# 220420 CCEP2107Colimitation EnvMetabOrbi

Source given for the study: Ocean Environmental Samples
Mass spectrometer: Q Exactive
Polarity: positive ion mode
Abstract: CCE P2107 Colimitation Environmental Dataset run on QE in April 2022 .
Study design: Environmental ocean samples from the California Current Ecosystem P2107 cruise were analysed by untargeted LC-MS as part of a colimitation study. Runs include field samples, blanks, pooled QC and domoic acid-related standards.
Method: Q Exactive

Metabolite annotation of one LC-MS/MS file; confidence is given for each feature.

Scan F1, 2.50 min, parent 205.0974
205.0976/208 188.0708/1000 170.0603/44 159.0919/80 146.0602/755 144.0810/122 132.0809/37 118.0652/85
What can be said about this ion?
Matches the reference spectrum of Tryptophan. Formula C11H12N2O2, ion [M+H]+, structure NC(Cc1c[nH]c2ccccc12)C(=O)O. Ambiguous: O=C(O)CNCc1c[nH]c2ccccc12 fits too.
Annotated peaks: 118.0652 C8H8N+ (loss of C3H5NO2); 132.0809 C9H10N+ (loss of C2H3NO2); 144.0810 C10H10N+ (loss of CH3NO2); 146.0602 C9H8NO+ (loss of C2H5NO); 159.0919 C10H11N2+ (loss of CH2O2); 170.0603 C11H8NO+ (loss of H2O + NH3); 188.0708 C11H10NO2+ (loss of NH3); 205.0976 C11H13N2O2+ precursor

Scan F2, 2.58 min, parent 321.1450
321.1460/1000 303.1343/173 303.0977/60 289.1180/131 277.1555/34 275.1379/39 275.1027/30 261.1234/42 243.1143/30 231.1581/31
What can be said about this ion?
Ion formula C16H21N2O5+; adduct and structure open. Confidence 1.00.
Annotated peaks: 261.1234 C14H17N2O3+ (loss of C2H4O2); 275.1027 C14H15N2O4+ (loss of C2H6O); 277.1555 C15H21N2O3+ (loss of CO2); 289.1180 C15H17N2O4+ (loss of CH4O); 303.1343 C16H19N2O4+ (loss of H2O); 321.1460 C16H21N2O5+ precursor

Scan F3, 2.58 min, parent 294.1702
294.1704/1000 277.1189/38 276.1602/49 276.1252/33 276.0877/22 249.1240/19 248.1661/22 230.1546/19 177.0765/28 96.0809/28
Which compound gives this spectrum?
Ion formula C16H24NO4+; adduct and structure open. Confidence 0.97.
Annotated peaks: 96.0809 C6H10N+; 230.1546 C15H20NO+ (loss of CH2O2 + H2O); 276.1602 C16H22NO3+ (loss of H2O); 294.1704 C16H24NO4+ precursor

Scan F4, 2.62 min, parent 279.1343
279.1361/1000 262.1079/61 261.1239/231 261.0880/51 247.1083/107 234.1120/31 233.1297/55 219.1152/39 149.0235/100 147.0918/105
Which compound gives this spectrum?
No confident match or formula.

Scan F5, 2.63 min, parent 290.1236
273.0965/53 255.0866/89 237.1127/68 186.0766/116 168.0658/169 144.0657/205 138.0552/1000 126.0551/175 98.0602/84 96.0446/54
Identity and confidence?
Ion formula C12H20NO7+; adduct and structure open. Confidence 1.00.
Annotated peaks: 96.0446 C5H6NO+; 98.0602 C5H8NO+; 126.0551 C6H8NO2+; 138.0552 C7H8NO2+; 144.0657 C6H10NO3+; 168.0658 C8H10NO3+; 186.0766 C8H12NO4+; 255.0866 C12H15O6+ (loss of H2O + NH3); 273.0965 C12H17O7+ (loss of NH3)

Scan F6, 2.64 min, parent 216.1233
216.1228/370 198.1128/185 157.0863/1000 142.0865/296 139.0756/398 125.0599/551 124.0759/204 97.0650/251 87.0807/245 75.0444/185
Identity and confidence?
Ion formula C10H18NO4+; adduct and structure open. Confidence 1.00.
Annotated peaks: 75.0444 C3H7O2+; 87.0807 C5H11O+; 97.0650 C6H9O+; 124.0759 C7H10NO+ (loss of C3H8O3); 125.0599 C7H9O2+ (loss of C3H9NO2); 139.0756 C8H11O2+ (loss of C2H7NO2); 142.0865 C7H12NO2+ (loss of C3H6O2); 157.0863 C8H13O3+ (loss of C2H5NO); 198.1128 C10H16NO3+ (loss of H2O); 216.1228 C10H18NO4+ precursor

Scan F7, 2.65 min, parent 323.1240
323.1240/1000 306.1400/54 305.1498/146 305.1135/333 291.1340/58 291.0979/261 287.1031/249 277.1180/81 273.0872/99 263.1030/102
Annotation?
Ion formula C15H19N2O6+; adduct and structure open. Confidence 0.99.
Annotated peaks: 263.1030 C13H15N2O4+ (loss of C2H4O2); 273.0872 C14H13N2O4+ (loss of CH6O2); 277.1180 C14H17N2O4+ (loss of CH2O2); 287.1031 C15H15N2O4+ (loss of 2 H2O); 291.0979 C14H15N2O5+ (loss of CH4O); 305.1135 C15H17N2O5+ (loss of H2O); 323.1240 C15H19N2O6+ precursor

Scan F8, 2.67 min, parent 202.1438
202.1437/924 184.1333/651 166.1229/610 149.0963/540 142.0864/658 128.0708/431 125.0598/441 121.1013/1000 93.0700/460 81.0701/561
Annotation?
Likely formula C10H19NO3 ([M+H]+, ion C10H20NO3+). Confidence 0.89.
Annotated peaks: 81.0701 C6H9+; 93.0700 C7H9+; 121.1013 C9H13+ (loss of CH7NO3); 125.0598 C7H9O2+ (loss of C3H11NO); 128.0708 C6H10NO2+ (loss of C4H10O); 142.0864 C7H12NO2+ (loss of C3H8O); 149.0963 C10H13O+ (loss of 2 H2O + NH3); 166.1229 C10H16NO+ (loss of 2 H2O); 184.1333 C10H18NO2+ (loss of H2O); 202.1437 C10H20NO3+ precursor

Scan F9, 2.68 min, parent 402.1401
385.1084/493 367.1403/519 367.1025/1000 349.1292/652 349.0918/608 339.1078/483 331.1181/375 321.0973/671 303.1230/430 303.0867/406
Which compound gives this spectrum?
Likely formula C17H20O10 ([M+NH4]+, ion C17H24NO10+). Confidence 0.96.
Annotated peaks: 303.0867 C16H15O6+ (loss of CH9NO4); 321.0973 C16H17O7+ (loss of CH7NO3); 339.1078 C16H19O8+ (loss of CH5NO2); 349.0918 C17H17O8+ (loss of 2 H2O + NH3); 367.1025 C17H19O9+ (loss of H2O + NH3)

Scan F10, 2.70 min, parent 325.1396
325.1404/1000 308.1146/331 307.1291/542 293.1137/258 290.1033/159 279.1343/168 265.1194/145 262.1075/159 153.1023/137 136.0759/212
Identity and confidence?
Ion formula C15H21N2O6+; adduct and structure open. Confidence 0.99.
Annotated peaks: 136.0759 C8H10NO+; 153.1023 C8H13N2O+; 262.1075 C14H16NO4+ (loss of CH5NO2); 265.1194 C13H17N2O4+ (loss of C2H4O2); 279.1343 C14H19N2O4+ (loss of CH2O2); 290.1033 C15H16NO5+ (loss of H2O + NH3); 293.1137 C14H17N2O5+ (loss of CH4O); 307.1291 C15H19N2O5+ (loss of H2O); 325.1404 C15H21N2O6+ precursor

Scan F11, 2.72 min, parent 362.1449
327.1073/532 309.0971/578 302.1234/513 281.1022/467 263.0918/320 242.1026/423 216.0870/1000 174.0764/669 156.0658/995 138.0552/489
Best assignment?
Ion formula C15H24NO9+; adduct and structure open. Confidence 0.97.
Annotated peaks: 138.0552 C7H8NO2+; 156.0658 C7H10NO3+; 174.0764 C7H12NO4+; 216.0870 C9H14NO5+; 242.1026 C11H16NO5+; 263.0918 C14H15O5+ (loss of CH9NO4); 281.1022 C14H17O6+ (loss of CH7NO3); 302.1234 C13H20NO7+ (loss of C2H4O2); 309.0971 C15H17O7+ (loss of 2 H2O + NH3); 327.1073 C15H19O8+ (loss of H2O + NH3)

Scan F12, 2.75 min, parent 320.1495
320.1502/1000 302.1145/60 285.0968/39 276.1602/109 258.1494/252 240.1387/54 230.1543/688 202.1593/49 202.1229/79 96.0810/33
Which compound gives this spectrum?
Likely formula C17H21NO5 ([M+H]+, ion C17H22NO5+). Confidence 0.88.
Annotated peaks: 96.0810 C6H10N+; 202.1229 C13H16NO+; 202.1593 C14H20N+; 230.1543 C15H20NO+ (loss of C2H2O4); 240.1387 C16H18NO+ (loss of CH4O4); 258.1494 C16H20NO2+ (loss of CH2O3); 276.1602 C16H22NO3+ (loss of CO2); 320.1502 C17H22NO5+ precursor

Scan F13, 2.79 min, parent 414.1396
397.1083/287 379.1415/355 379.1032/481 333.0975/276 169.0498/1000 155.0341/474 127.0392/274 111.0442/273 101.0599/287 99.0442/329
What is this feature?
Likely formula C18H20O10 ([M+NH4]+, ion C18H24NO10+). Confidence 0.90.
Annotated peaks: 99.0442 C5H7O2+; 101.0599 C5H9O2+; 111.0442 C6H7O2+; 127.0392 C6H7O3+; 155.0341 C7H7O4+; 169.0498 C8H9O4+; 333.0975 C17H17O7+ (loss of CH7NO3); 379.1032 C18H19O9+ (loss of H2O + NH3)

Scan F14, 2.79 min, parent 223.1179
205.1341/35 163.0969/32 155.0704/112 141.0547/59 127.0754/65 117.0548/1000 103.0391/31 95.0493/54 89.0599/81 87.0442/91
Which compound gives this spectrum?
Likely formula C9H18O6 ([M+H]+, ion C9H19O6+). Confidence 0.99.
Annotated peaks: 87.0442 C4H7O2+; 89.0599 C4H9O2+; 95.0493 C6H7O+; 117.0548 C5H9O3+; 127.0754 C7H11O2+ (loss of C2H8O4); 141.0547 C7H9O3+ (loss of C2H10O3); 155.0704 C8H11O3+ (loss of CH8O3)

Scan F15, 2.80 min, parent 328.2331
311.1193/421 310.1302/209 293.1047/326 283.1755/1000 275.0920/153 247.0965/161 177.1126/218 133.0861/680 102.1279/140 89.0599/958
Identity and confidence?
Likely formula C14H30O7 ([M+NH4]+, ion C14H34NO7+). Confidence 0.96.
Annotated peaks: 89.0599 C4H9O2+; 133.0861 C6H13O3+; 177.1126 C8H17O4+; 283.1755 C12H27O7+ (loss of C2H7N)

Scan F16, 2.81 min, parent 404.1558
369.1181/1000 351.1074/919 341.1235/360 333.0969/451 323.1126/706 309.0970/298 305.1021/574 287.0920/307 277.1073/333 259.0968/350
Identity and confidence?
Likely formula C17H22O10 ([M+NH4]+, ion C17H26NO10+). Confidence 0.98.
Annotated peaks: 259.0968 C15H15O4+; 277.1073 C15H17O5+; 287.0920 C16H15O5+; 305.1021 C16H17O6+ (loss of CH9NO4); 309.0970 C15H17O7+ (loss of C2H9NO3); 323.1126 C16H19O7+ (loss of CH7NO3); 333.0969 C17H17O7+ (loss of H9NO3); 341.1235 C16H21O8+ (loss of CH5NO2); 351.1074 C17H19O8+ (loss of 2 H2O + NH3); 369.1181 C17H21O9+ (loss of H2O + NH3)

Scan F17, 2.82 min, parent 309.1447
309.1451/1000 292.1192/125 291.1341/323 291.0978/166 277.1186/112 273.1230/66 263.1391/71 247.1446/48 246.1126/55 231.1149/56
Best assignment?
Ion formula C15H21N2O5+; adduct and structure open. Confidence 1.00.
Annotated peaks: 246.1126 C14H16NO3+ (loss of CH5NO2); 247.1446 C14H19N2O2+ (loss of CH2O3); 263.1391 C14H19N2O3+ (loss of CH2O2); 273.1230 C15H17N2O3+ (loss of 2 H2O); 277.1186 C14H17N2O4+ (loss of CH4O); 291.1341 C15H19N2O4+ (loss of H2O); 292.1192 C15H18NO5+ (loss of NH3); 309.1451 C15H21N2O5+ precursor

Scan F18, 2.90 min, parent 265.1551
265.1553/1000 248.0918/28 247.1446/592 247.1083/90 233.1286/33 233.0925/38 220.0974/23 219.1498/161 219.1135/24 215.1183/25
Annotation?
Ion formula C14H21N2O3+; adduct and structure open. Confidence 1.00.
Annotated peaks: 215.1183 C13H15N2O+ (loss of CH6O2); 219.1135 C12H15N2O2+ (loss of C2H6O); 219.1498 C13H19N2O+ (loss of CH2O2); 233.1286 C13H17N2O2+ (loss of CH4O); 247.1446 C14H19N2O2+ (loss of H2O); 265.1553 C14H21N2O3+ precursor

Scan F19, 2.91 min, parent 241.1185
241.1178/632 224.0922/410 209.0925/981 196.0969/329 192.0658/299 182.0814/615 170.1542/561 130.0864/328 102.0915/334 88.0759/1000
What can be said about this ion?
Ion formula C11H17N2O4+; adduct and structure open. Confidence 0.99.
Annotated peaks: 88.0759 C4H10NO+; 102.0915 C5H12NO+; 130.0864 C6H12NO2+; 182.0814 C9H12NO3+ (loss of C2H5NO); 192.0658 C10H10NO3+ (loss of CH7NO); 196.0969 C10H14NO3+ (loss of CH3NO); 209.0925 C10H13N2O3+ (loss of CH4O); 224.0922 C11H14NO4+ (loss of NH3); 241.1178 C11H17N2O4+ precursor

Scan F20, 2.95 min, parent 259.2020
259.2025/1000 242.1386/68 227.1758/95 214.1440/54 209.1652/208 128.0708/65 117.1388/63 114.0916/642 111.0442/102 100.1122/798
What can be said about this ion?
Likely formula C13H26N2O3 ([M+H]+, ion C13H27N2O3+). Confidence 0.97.
Annotated peaks: 100.1122 C6H14N+; 111.0442 C6H7O2+; 114.0916 C6H12NO+; 117.1388 C6H17N2+; 128.0708 C6H10NO2+; 209.1652 C12H21N2O+ (loss of CH6O2); 214.1440 C11H20NO3+ (loss of C2H7N); 227.1758 C12H23N2O2+ (loss of CH4O); 259.2025 C13H27N2O3+ precursor

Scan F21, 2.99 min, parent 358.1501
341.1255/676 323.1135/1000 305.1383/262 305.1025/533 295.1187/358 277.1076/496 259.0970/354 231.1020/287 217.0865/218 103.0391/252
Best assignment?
Likely formula C16H20O8 ([M+NH4]+, ion C16H24NO8+). Confidence 0.98.
Annotated peaks: 103.0391 C4H7O3+; 217.0865 C13H13O3+; 231.1020 C14H15O3+; 259.0970 C15H15O4+ (loss of CH9NO4); 277.1076 C15H17O5+ (loss of CH7NO3); 295.1187 C15H19O6+ (loss of CH5NO2); 305.1025 C16H17O6+ (loss of 2 H2O + NH3); 323.1135 C16H19O7+ (loss of H2O + NH3)

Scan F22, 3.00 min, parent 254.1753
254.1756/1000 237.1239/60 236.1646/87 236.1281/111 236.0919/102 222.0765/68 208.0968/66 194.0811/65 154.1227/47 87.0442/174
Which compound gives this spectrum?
Ion formula C14H24NO3+; adduct and structure open. Confidence 0.97.
Annotated peaks: 87.0442 C4H7O2+; 154.1227 C9H16NO+; 236.1646 C14H22NO2+ (loss of H2O); 254.1756 C14H24NO3+ precursor

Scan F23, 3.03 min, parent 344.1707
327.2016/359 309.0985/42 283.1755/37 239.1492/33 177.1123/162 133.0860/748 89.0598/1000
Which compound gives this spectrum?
Likely formula C16H22O7 ([M+NH4]+, ion C16H26NO7+). Confidence 0.91.
Annotated peaks: 89.0598 C4H9O2+; 133.0860 C6H13O3+; 177.1123 C8H17O4+

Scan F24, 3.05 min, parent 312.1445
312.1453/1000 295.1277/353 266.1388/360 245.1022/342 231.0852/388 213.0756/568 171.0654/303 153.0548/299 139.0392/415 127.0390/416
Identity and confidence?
Likely formula C15H21NO6 ([M+H]+, ion C15H22NO6+). Confidence 0.85.
Annotated peaks: 127.0390 C6H7O3+; 139.0392 C7H7O3+; 153.0548 C8H9O3+; 171.0654 C8H11O4+; 213.0756 C10H13O5+ (loss of C5H9NO); 245.1022 C11H17O6+ (loss of C4H5N); 266.1388 C14H20NO4+ (loss of CH2O2); 312.1453 C15H22NO6+ precursor

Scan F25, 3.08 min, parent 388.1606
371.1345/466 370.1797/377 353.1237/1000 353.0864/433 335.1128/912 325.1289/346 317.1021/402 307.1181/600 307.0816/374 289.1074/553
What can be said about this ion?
Likely formula C17H22O9 ([M+NH4]+, ion C17H26NO9+). Confidence 0.97.
Annotated peaks: 289.1074 C16H17O5+ (loss of CH9NO4); 307.0816 C15H15O7+ (loss of C2H11NO2); 307.1181 C16H19O6+ (loss of CH7NO3); 317.1021 C17H17O6+ (loss of H9NO3); 325.1289 C16H21O7+ (loss of CH5NO2); 335.1128 C17H19O7+ (loss of 2 H2O + NH3); 353.1237 C17H21O8+ (loss of H2O + NH3); 371.1345 C17H23O9+ (loss of NH3)

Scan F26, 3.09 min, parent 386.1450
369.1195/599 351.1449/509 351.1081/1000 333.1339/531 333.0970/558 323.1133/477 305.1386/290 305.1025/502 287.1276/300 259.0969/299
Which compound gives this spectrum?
Ion formula C17H24NO9+; adduct and structure open. Confidence 1.00.
Annotated peaks: 259.0969 C15H15O4+; 305.1025 C16H17O6+ (loss of CH7NO3); 323.1133 C16H19O7+ (loss of CH5NO2); 333.0970 C17H17O7+ (loss of 2 H2O + NH3); 351.1081 C17H19O8+ (loss of H2O + NH3); 369.1195 C17H21O9+ (loss of NH3)

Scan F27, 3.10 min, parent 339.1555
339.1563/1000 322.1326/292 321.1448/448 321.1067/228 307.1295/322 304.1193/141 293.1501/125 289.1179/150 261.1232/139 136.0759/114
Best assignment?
Ion formula C16H23N2O6+; adduct and structure open. Confidence 0.98.
Annotated peaks: 136.0759 C8H10NO+; 261.1232 C14H17N2O3+ (loss of C2H6O3); 289.1179 C15H17N2O4+ (loss of CH6O2); 293.1501 C15H21N2O4+ (loss of CH2O2); 307.1295 C15H19N2O5+ (loss of CH4O); 321.1448 C16H21N2O5+ (loss of H2O); 339.1563 C16H23N2O6+ precursor

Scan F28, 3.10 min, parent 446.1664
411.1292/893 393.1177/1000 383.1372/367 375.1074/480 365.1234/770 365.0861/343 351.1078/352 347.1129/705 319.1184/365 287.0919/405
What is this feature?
Likely formula C19H24O11 ([M+NH4]+, ion C19H28NO11+). Confidence 0.96.
Annotated peaks: 287.0919 C16H15O5+; 319.1184 C17H19O6+; 347.1129 C18H19O7+ (loss of CH9NO4); 351.1078 C17H19O8+ (loss of C2H9NO3); 365.0861 C17H17O9+ (loss of C2H11NO2); 365.1234 C18H21O8+ (loss of CH7NO3); 375.1074 C19H19O8+ (loss of H9NO3); 393.1177 C19H21O9+ (loss of 2 H2O + NH3); 411.1292 C19H23O10+ (loss of H2O + NH3)

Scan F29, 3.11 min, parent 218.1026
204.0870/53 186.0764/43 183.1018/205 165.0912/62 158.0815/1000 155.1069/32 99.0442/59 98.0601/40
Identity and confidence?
Ion formula C9H16NO5+; adduct and structure open. Confidence 1.00.
Annotated peaks: 98.0601 C5H8NO+; 99.0442 C5H7O2+; 158.0815 C7H12NO3+ (loss of C2H4O2); 186.0764 C8H12NO4+ (loss of CH4O); 204.0870 C8H14NO5+ (loss of CH2)

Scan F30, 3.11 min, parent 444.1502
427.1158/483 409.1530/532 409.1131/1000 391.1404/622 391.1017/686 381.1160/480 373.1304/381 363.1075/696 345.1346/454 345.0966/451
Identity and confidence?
Likely formula C19H22O11 ([M+NH4]+, ion C19H26NO11+). Confidence 0.98.
Annotated peaks: 345.0966 C18H17O7+ (loss of CH9NO4); 363.1075 C18H19O8+ (loss of CH7NO3); 391.1017 C19H19O9+ (loss of 2 H2O + NH3); 409.1131 C19H21O10+ (loss of H2O + NH3)

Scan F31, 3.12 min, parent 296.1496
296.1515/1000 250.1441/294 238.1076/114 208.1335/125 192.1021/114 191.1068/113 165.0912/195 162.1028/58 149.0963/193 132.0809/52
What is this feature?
Not annotated.

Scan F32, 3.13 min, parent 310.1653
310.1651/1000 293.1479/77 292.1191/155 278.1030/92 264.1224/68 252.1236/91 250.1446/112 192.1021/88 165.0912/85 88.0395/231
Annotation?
Ion formula C16H24NO5+; adduct and structure open. Confidence 1.00.
Annotated peaks: 88.0395 C3H6NO2+; 165.0912 C10H13O2+; 192.1021 C11H14NO2+; 250.1446 C14H20NO3+ (loss of C2H4O2); 252.1236 C13H18NO4+ (loss of C3H6O); 264.1224 C14H18NO4+ (loss of C2H6O); 310.1651 C16H24NO5+ precursor

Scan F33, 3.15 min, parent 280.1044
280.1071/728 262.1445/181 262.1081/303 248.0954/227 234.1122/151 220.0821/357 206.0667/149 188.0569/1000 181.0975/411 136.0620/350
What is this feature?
Likely formula C11H13N5O4 ([M+H]+, ion C11H14N5O4+). Confidence 0.91.
Chance of each structure for C11H13N5O4 [M+H]+: COC(=O)CC(Nc1ncnc2nc[nH]c12)C(=O)OC (in silico), p=17%; other, p=83%
Annotated peaks: 136.0620 C5H6N5+; 181.0975 C9H13N2O2+ (loss of C2HN3O2); 188.0569 C8H6N5O+ (loss of C3H8O3); 206.0667 C8H8N5O2+ (loss of C3H6O2); 280.1071 C11H14N5O4+ precursor

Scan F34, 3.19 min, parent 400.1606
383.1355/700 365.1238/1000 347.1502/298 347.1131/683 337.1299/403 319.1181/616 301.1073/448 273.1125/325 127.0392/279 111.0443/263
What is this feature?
Likely formula C18H22O9 ([M+NH4]+, ion C18H26NO9+). Confidence 0.98.
Annotated peaks: 111.0443 C6H7O2+; 127.0392 C6H7O3+; 273.1125 C16H17O4+; 301.1073 C17H17O5+ (loss of CH9NO4); 319.1181 C17H19O6+ (loss of CH7NO3); 347.1131 C18H19O7+ (loss of 2 H2O + NH3); 365.1238 C18H21O8+ (loss of H2O + NH3)

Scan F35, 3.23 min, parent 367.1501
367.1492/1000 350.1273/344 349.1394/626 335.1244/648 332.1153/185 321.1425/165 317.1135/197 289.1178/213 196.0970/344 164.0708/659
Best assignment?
Ion formula C17H23N2O7+; adduct and structure open. Confidence 0.97.
Annotated peaks: 164.0708 C9H10NO2+; 196.0970 C10H14NO3+; 289.1178 C15H17N2O4+ (loss of C2H6O3); 317.1135 C16H17N2O5+ (loss of CH6O2); 335.1244 C16H19N2O6+ (loss of CH4O); 349.1394 C17H21N2O6+ (loss of H2O); 367.1492 C17H23N2O7+ precursor

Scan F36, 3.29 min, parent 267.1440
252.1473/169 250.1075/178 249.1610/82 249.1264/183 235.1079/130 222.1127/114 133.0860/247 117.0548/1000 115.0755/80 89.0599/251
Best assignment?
Likely formula C11H22O7 ([M+H]+, ion C11H23O7+). Likely class: Carboxylic acids and derivatives. Confidence 0.92.
Chance of each structure for C11H22O7 [M+H]+: COC(=O)COCCOCCOCCOCCO, p=22%; other, p=78%
Annotated peaks: 89.0599 C4H9O2+; 115.0755 C6H11O2+; 117.0548 C5H9O3+; 133.0860 C6H13O3+

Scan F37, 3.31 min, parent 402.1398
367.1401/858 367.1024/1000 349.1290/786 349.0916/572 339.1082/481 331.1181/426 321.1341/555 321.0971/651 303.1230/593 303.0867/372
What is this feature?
Likely formula C17H20O10 ([M+NH4]+, ion C17H24NO10+). Confidence 0.94.
Annotated peaks: 303.0867 C16H15O6+ (loss of CH9NO4); 321.0971 C16H17O7+ (loss of CH7NO3); 339.1082 C16H19O8+ (loss of CH5NO2); 349.0916 C17H17O8+ (loss of 2 H2O + NH3); 367.1024 C17H19O9+ (loss of H2O + NH3)

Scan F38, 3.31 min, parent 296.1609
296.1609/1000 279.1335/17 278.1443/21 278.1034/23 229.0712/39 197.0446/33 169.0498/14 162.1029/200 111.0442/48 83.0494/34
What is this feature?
Best ion formula, uncertain: C14H22N3O4+. Another ion of the same compound would help confirm this. Confidence 0.61.
Annotated peaks: 83.0494 C5H7O+; 111.0442 C6H7O2+; 162.1029 C9H12N3+; 169.0498 C8H9O4+; 279.1335 C14H19N2O4+ (loss of NH3); 296.1609 C14H22N3O4+ precursor
